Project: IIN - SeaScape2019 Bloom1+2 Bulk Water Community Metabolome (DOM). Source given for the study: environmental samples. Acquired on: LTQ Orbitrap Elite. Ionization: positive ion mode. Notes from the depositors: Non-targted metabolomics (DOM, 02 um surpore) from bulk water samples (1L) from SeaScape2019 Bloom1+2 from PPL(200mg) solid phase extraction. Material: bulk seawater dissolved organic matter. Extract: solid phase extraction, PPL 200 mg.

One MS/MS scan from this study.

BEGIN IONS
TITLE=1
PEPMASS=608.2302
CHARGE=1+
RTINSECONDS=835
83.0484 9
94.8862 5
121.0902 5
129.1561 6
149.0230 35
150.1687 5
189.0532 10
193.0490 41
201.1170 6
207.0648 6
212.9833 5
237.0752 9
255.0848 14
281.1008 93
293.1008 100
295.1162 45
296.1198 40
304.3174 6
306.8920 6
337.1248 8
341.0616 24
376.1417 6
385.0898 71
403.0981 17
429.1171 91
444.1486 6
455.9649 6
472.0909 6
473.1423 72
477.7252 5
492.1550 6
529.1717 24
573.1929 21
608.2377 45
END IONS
Peaks explained: 429.1171 C22H21O9+, 293.1008 C15H17O6+, 281.1008 C14H17O6+. Ion C29H38NO13+, likely [M+NH4]+ of C29H34O13; structure open.
